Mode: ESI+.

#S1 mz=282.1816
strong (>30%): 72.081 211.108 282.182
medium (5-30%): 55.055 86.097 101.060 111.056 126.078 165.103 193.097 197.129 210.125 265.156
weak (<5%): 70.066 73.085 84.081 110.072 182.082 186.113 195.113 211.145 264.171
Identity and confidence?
Composition C14H24N3O3+; not identified further. Estimated probability 0.98. RT 25 s.
Fragment ions: 282.182: precursor; 265.156: C14H21N2O3+ loss of NH3; 211.108: C10H15N2O3+ loss of C4H9N; 210.125: C10H16N3O2+ loss of C4H8O; 197.129: C10H17N2O2+ loss of C4H7NO; 193.097: C10H13N2O2+ loss of C4H11NO; 165.103: C9H13N2O+; 111.056: C5H7N2O+; 101.060: C5H9O2+; 86.097: C5H12N+; 72.081: C4H10N+; 55.055: C4H7+

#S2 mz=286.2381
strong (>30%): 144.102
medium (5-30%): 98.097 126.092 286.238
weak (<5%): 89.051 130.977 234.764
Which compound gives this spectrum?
Composition C16H32NO3+; not identified further. Estimated probability 0.93. RT 248 s.
Fragment ions: 286.238: precursor; 144.102: C7H14NO2+; 126.092: C7H12NO+; 98.097: C6H12N+

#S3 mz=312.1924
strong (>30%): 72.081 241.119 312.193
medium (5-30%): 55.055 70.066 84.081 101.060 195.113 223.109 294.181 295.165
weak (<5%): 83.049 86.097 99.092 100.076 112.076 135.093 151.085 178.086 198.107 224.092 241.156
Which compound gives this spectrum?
Composition C15H26N3O4+; not identified further. Estimated probability 0.95. RT 26 s.
Fragment ions: 312.193: precursor; 294.181: C15H24N3O3+ loss of H2O; 241.156: C12H21N2O3+ loss of C3H5NO; 241.119: C11H17N2O4+ loss of C4H9N; 224.092: C11H14NO4+ loss of C4H12N2; 223.109: C11H15N2O3+ loss of C4H11NO; 195.113: C10H15N2O2+; 178.086: C10H12NO2+; 135.093: C8H11N2+; 112.076: C6H10NO+; 101.060: C5H9O2+; 100.076: C5H10NO+; 99.092: C5H11N2+; 86.097: C5H12N+; 84.081: C5H10N+; 83.049: C5H7O+; 72.081: C4H10N+; 70.066: C4H8N+; 55.055: C4H7+

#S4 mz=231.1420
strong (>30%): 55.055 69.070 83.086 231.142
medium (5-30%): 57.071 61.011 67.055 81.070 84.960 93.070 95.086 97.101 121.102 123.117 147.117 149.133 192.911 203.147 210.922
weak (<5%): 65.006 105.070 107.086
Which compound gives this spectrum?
Composition C12H23O2S+; not identified further. Estimated probability 1.00. RT 238 s.
Fragment ions: 231.142: precursor; 203.147: C11H23OS+ loss of CO; 149.133: C11H17+ loss of CH6O2S; 147.117: C11H15+ loss of CH8O2S; 123.117: C9H15+; 121.102: C9H13+; 107.086: C8H11+; 105.070: C8H9+; 97.101: C7H13+; 95.086: C7H11+; 93.070: C7H9+; 83.086: C6H11+; 81.070: C6H9+; 69.070: C5H9+; 67.055: C5H7+; 65.006: CH5OS+; 61.011: C2H5S+; 57.071: C4H9+; 55.055: C4H7+

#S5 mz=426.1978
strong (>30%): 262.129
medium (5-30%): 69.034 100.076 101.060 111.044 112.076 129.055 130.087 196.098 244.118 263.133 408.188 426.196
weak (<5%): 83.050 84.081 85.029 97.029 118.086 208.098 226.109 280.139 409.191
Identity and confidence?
Composition C17H32NO11+; not identified further. Likely class: Organooxygen compounds. Estimated probability 0.99. RT 20 s.
Fragment ions: 426.196: precursor; 408.188: C17H30NO10+ loss of H2O; 262.129: C11H20NO6+; 244.118: C11H18NO5+; 196.098: C10H14NO3+; 130.087: C6H12NO2+; 129.055: C6H9O3+; 118.086: C5H12NO2+; 112.076: C6H10NO+; 111.044: C6H7O2+; 101.060: C5H9O2+; 100.076: C5H10NO+; 83.050: C5H7O+; 69.034: C4H5O+

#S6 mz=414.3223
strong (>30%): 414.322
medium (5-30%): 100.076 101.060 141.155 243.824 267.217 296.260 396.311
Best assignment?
Ion formula probably C23H44NO5+. Estimated probability 0.87. RT 289 s.
Ranked candidates for C23H43NO5 [M+H]+: 18-(4-carboxybutylamino)-18-oxooctadecanoic acid, O=C(O)CCCCCCCCCCCCCCCCC(=O)NCCCCC(=O)O (in silico): 0.12; none of these: 0.88
Fragment ions: 414.322: precursor; 396.311: C23H42NO4+ loss of H2O; 296.260: C18H34NO2+; 101.060: C5H9O2+; 100.076: C5H10NO+

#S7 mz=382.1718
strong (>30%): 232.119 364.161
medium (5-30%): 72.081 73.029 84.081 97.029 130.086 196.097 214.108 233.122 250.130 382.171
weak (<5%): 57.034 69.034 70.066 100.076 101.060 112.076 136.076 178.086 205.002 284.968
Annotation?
Composition C15H28NO10+; not identified further. Likely class: Carboxylic acids and derivatives. Estimated probability 1.00. RT 21 s.
Fragment ions: 382.171: precursor; 364.161: C15H26NO9+ loss of H2O; 250.130: C10H20NO6+; 232.119: C10H18NO5+; 214.108: C10H16NO4+; 196.097: C10H14NO3+; 130.086: C6H12NO2+; 97.029: C5H5O2+; 84.081: C5H10N+; 73.029: C3H5O2+; 72.081: C4H10N+

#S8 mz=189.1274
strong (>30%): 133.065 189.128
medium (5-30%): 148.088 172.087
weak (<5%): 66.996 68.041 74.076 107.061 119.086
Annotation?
Composition C13H17O+; not identified further. Estimated probability 0.99. RT 441 s.
Fragment ions: 189.128: precursor; 133.065: C9H9O+ loss of C4H8

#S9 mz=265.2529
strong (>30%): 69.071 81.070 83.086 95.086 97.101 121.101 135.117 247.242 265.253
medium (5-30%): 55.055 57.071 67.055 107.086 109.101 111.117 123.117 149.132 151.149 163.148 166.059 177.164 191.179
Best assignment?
FA 18:1, C18H34O2, [M+H-H2O]+ (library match). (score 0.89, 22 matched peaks). RT 418 s.
Fragment ions: 265.253: precursor; 247.242: C18H31+ loss of H2O; 177.164: C13H21+ loss of C5H12O; 163.148: C12H19+; 151.149: C11H19+; 149.132: C11H17+; 135.117: C10H15+; 123.117: C9H15+; 121.101: C9H13+; 111.117: C8H15+; 109.101: C8H13+; 107.086: C8H11+; 97.101: C7H13+; 95.086: C7H11+; 83.086: C6H11+; 81.070: C6H9+; 69.071: C5H9+; 67.055: C5H7+; 57.071: C4H9+; 55.055: C4H7+

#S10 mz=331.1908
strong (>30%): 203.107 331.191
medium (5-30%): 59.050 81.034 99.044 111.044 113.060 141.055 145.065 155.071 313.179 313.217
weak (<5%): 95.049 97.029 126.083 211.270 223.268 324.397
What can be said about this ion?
Composition C20H27O4+; not identified further. Estimated probability 1.00. RT 277 s.
Fragment ions: 331.191: precursor; 313.179: C20H25O3+ loss of H2O; 203.107: C13H15O2+; 155.071: C8H11O3+; 145.065: C10H9O+; 141.055: C7H9O3+; 113.060: C6H9O2+; 111.044: C6H7O2+; 99.044: C5H7O2+; 97.029: C5H5O2+; 95.049: C6H7O+; 81.034: C5H5O+; 59.050: C3H7O+

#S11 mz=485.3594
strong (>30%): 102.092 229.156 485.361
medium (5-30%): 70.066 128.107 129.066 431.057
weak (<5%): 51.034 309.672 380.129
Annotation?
Likely formula C26H48N2O6 ([M+H]+, ion C26H49N2O6+). Estimated probability 0.97. RT 101 s.
Ranked candidates for C26H48N2O6 [M+H]+: CC1(C)CC(OC(=O)CCC(=O)OC2CC(C)(C)N(CCO)C(C)(C)C2)CC(C)(C)N1CCO: 0.45; CC(O)N1C(C)(C)CC(OC(=O)CCC(=O)OC2CC(C)(C)N(C(C)O)C(C)(C)C2)CC1(C)C: 0.16; CCON1C(C)(C)CC(OC(=O)CCC(=O)OC2CC(C)(C)N(OCC)C(C)(C)C2)CC1(C)C: 0.13; CC1(C)CC(C(CC(=O)O)(C(=O)O)C2CC(C)(C)N(CCO)C(C)(C)C2)CC(C)(C)N1CCO: 0.04; none of these: 0.22
Fragment ions: 485.361: precursor; 129.066: C5H9N2O2+; 128.107: C7H14NO+; 102.092: C5H12NO+; 70.066: C4H8N+

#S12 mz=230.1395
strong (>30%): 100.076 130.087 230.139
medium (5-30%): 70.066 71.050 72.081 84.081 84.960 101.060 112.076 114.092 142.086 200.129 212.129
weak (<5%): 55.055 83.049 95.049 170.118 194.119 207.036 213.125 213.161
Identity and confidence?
Composition C11H20NO4+; not identified further. Estimated probability 1.00. RT 25 s.
Fragment ions: 230.139: precursor; 212.129: C11H18NO3+ loss of H2O; 200.129: C10H18NO3+ loss of CH2O; 142.086: C7H12NO2+ loss of C4H8O2; 130.087: C6H12NO2+; 114.092: C6H12NO+; 112.076: C6H10NO+; 101.060: C5H9O2+; 100.076: C5H10NO+; 84.081: C5H10N+; 72.081: C4H10N+; 71.050: C4H7O+; 70.066: C4H8N+

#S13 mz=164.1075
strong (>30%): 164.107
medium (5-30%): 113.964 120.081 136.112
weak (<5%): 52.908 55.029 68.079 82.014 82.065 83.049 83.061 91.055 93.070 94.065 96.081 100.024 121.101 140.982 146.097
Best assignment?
Composition C10H14NO+; not identified further. Estimated probability 0.99. RT 216 s.
Fragment ions: 164.107: precursor; 146.097: C10H12N+ loss of H2O; 136.112: C9H14N+ loss of CO; 121.101: C9H13+ loss of HNCO; 120.081: C8H10N+ loss of C2H4O; 96.081: C6H10N+ loss of C4H4O; 94.065: C6H8N+ loss of C4H6O; 93.070: C7H9+ loss of C3H5NO; 91.055: C7H7+ loss of C3H7NO; 83.049: C5H7O+ loss of C5H7N; 82.065: C5H8N+ loss of C5H6O

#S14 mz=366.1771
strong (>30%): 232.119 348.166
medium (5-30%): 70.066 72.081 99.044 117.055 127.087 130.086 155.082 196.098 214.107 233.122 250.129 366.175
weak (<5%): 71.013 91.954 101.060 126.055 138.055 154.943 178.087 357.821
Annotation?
Ion formula probably C15H28NO9+. Estimated probability 0.59. RT 22 s.
Fragment ions: 366.175: precursor; 348.166: C15H26NO8+ loss of H2O; 250.129: C10H20NO6+; 232.119: C10H18NO5+; 214.107: C10H16NO4+; 196.098: C10H14NO3+; 138.055: C7H8NO2+; 130.086: C6H12NO2+; 117.055: C5H9O3+; 101.060: C5H9O2+; 99.044: C5H7O2+; 72.081: C4H10N+; 70.066: C4H8N+

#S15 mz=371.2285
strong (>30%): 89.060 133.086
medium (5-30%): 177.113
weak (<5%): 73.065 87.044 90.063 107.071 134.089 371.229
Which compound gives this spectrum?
Composition C16H35O9+; not identified further. Likely class: Organooxygen compounds. Estimated probability 0.99. RT 148 s.
Fragment ions: 371.229: precursor; 177.113: C8H17O4+; 133.086: C6H13O3+; 89.060: C4H9O2+

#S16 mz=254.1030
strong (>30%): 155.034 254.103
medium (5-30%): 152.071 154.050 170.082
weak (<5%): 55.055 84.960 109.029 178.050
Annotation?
Composition C12H16NO5+; not identified further. Estimated probability 1.00. RT 159 s.
Fragment ions: 254.103: precursor; 170.082: C8H12NO3+ loss of C4H4O2; 155.034: C7H7O4+ loss of C5H9NO; 154.050: C7H8NO3+; 152.071: C8H10NO2+

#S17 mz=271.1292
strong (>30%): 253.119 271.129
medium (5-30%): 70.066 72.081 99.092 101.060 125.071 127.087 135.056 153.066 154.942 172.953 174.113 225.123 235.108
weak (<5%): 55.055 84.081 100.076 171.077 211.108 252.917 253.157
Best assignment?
Composition C12H19N2O5+; not identified further. Estimated probability 0.98. RT 24 s.
Fragment ions: 271.129: precursor; 253.119: C12H17N2O4+ loss of H2O; 235.108: C12H15N2O3+ loss of 2 H2O; 211.108: C10H15N2O3+ loss of C2H4O2; 174.113: C8H16NO3+ loss of C4H3NO2; 171.077: C7H11N2O3+; 153.066: C7H9N2O2+; 135.056: C7H7N2O+; 127.087: C6H11N2O+; 125.071: C6H9N2O+; 101.060: C5H9O2+; 100.076: C5H10NO+; 99.092: C5H11N2+; 84.081: C5H10N+; 72.081: C4H10N+; 70.066: C4H8N+; 55.055: C4H7+

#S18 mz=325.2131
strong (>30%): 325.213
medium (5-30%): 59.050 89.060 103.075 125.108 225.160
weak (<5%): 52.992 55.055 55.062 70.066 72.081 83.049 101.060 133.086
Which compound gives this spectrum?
Best formula C17H28N2O4 as [M+H]+; not identified further. RT 174 s.
Fragment ions: 325.213: precursor; 225.160: C12H21N2O2+; 125.108: C7H13N2+; 103.075: C5H11O2+; 101.060: C5H9O2+; 83.049: C5H7O+; 72.081: C4H10N+; 70.066: C4H8N+; 59.050: C3H7O+; 55.055: C4H7+

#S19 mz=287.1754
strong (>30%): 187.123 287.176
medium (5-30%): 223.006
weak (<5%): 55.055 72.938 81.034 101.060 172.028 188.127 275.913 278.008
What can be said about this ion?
Composition C17H23N2O2+; not identified further. Estimated probability 0.96. RT 218 s.
Fragment ions: 287.176: precursor; 187.123: C12H15N2+; 101.060: C5H9O2+; 81.034: C5H5O+

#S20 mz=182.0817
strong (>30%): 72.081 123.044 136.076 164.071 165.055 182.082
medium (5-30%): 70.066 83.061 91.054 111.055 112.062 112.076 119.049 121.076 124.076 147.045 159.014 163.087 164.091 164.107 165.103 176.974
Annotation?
Likely formula C9H11NO3 ([M+H]+, ion C9H12NO3+). Estimated probability 0.93. RT 22 s.
Ranked candidates: Tyrosine, NC(Cc1ccc(O)cc1)C(=O)O as [M+H]+: 0.35; p-coumaric acid, O=C(O)C=Cc1ccc(O)cc1 as [M+NH4]+: 0.07; o-Tyrosine, NC(Cc1ccccc1O)C(=O)O as [M+H]+: 0.05; none of these: 0.53
Fragment ions: 182.082: precursor; 165.055: C9H9O3+ loss of NH3; 164.071: C9H10NO2+ loss of H2O; 147.045: C9H7O2+ loss of H2O + NH3; 136.076: C8H10NO+ loss of CH2O2; 124.076: C7H10NO+ loss of C2H2O2; 123.044: C7H7O2+ loss of C2H5NO; 119.049: C8H7O+ loss of CH5NO2; 112.076: C6H10NO+ loss of C3H2O2; 91.054: C7H7+ loss of C2H5NO3; 70.066: C4H8N+

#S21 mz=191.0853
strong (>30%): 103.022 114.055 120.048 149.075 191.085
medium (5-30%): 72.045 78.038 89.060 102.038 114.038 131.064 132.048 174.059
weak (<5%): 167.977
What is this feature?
Likely formula C7H14N2O2S ([M+H]+, ion C7H15N2O2S+). Likely class: Carboxylic acids and derivatives. Estimated probability 0.90. RT 148 s.
Ranked candidates for C7H14N2O2S [M+H]+: S-[2-(3-aminopropanoylamino)ethyl] ethanethioate, CC(=O)SCCNC(=O)CCN: 0.38; CC(=O)NCCC(=O)SCCN (in silico): 0.04; none of these: 0.58
Fragment ions: 191.085: precursor; 174.059: C7H12NO2S+ loss of NH3; 149.075: C5H13N2OS+ loss of C2H2O; 132.048: C5H10NOS+ loss of C2H5NO; 131.064: C5H11N2S+ loss of C2H4O2; 120.048: C4H10NOS+ loss of C3H5NO; 114.055: C5H8NO2+ loss of C2H7NS; 114.038: C5H8NS+ loss of C2H7NO2; 103.022: C4H7OS+ loss of C3H8N2O; 102.038: C4H8NS+ loss of C3H7NO2; 78.038: C2H8NS+; 72.045: C3H6NO+

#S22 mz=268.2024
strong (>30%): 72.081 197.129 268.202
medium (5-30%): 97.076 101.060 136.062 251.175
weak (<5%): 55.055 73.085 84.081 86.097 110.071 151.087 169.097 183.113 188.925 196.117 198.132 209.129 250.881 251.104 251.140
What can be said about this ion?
Ion formula probably C14H26N3O2+. Estimated probability 0.74. RT 23 s.
Fragment ions: 268.202: precursor; 251.175: C14H23N2O2+ loss of NH3; 197.129: C10H17N2O2+ loss of C4H9N; 101.060: C5H9O2+; 97.076: C5H9N2+; 72.081: C4H10N+

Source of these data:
Sample origin: Homo sapiens
Instrument: Q Exactive
Time: 10:00 h
Extract: 80% methanol
Material: saliva
Title: SEED - Saliva Dataset
